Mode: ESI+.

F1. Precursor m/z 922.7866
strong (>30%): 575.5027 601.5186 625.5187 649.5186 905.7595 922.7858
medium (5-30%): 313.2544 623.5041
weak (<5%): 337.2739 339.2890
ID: Level 3: TG 56:7 | C59H100O6 | [M+NH4]+. Eluted at 610 s.
Assigned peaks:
922.7858 = precursor
905.7595 = C59H101O6+
649.5186 = C43H69O4+
625.5187 = C41H69O4+
623.5041 = C41H67O4+
601.5186 = C39H69O4+
575.5027 = C37H67O4+
339.2890 = C21H39O3+
337.2739 = C21H37O3+
313.2544 = C22H33O+

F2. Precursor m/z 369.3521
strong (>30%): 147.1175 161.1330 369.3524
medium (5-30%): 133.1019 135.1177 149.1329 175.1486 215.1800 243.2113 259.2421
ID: The ion is C27H45+. Class: Steroids and steroid derivatives. Eluted at 653 s.
Assigned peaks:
369.3524 = precursor
259.2421 = C19H31+
243.2113 = C18H27+
215.1800 = C16H23+
175.1486 = C13H19+
161.1330 = C12H17+
149.1329 = C11H17+
147.1175 = C11H15+
135.1177 = C10H15+
133.1019 = C10H13+

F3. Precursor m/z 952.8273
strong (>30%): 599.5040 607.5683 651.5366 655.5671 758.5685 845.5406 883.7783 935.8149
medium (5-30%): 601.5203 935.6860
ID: Level 3: TG 58:6 | C61H106O6 | [M+NH4]+. Eluted at 647 s.
Assigned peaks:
883.7783 = C57H103O6+
655.5671 = C43H75O4+
651.5366 = C43H71O4+
607.5683 = C39H75O4+
601.5203 = C39H69O4+
599.5040 = C39H67O4+

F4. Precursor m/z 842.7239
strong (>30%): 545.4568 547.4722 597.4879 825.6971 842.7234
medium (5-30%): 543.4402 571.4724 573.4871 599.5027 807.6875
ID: Lipid: TG 50:5 (C53H92O6, [M+NH4]+). Eluted at 584 s.
Assigned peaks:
842.7234 = precursor
825.6971 = C53H93O6+
807.6875 = C53H91O5+
599.5027 = C39H67O4+
597.4879 = C39H65O4+
573.4871 = C37H65O4+
571.4724 = C37H63O4+
547.4722 = C35H63O4+
545.4568 = C35H61O4+
543.4402 = C35H59O4+

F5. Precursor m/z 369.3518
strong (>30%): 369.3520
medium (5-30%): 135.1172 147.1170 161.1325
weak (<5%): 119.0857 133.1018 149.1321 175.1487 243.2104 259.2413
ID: The ion is C27H45+. Eluted at 631 s.
Assigned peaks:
369.3520 = precursor
243.2104 = C18H27+
175.1487 = C13H19+
161.1325 = C12H17+
149.1321 = C11H17+
147.1170 = C11H15+
135.1172 = C10H15+
133.1018 = C10H13+
119.0857 = C9H11+

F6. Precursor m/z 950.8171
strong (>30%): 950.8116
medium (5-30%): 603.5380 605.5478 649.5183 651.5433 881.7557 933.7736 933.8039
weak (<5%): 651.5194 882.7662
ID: triacylglycerol; TG 58:7; C61H104O6; [M+NH4]+. Eluted at 635 s.
Assigned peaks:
950.8116 = precursor
882.7662 = C57H102O6+•
651.5433 = C39H73NO6+•
649.5183 = C43H69O4+
603.5380 = C39H71O4+

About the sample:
Organism or sample type: Homo sapiens
Study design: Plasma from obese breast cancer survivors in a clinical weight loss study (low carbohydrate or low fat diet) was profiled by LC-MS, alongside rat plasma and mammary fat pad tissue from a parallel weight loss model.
Sample metadata: method: QTOF positive mode; material: plasma
Study: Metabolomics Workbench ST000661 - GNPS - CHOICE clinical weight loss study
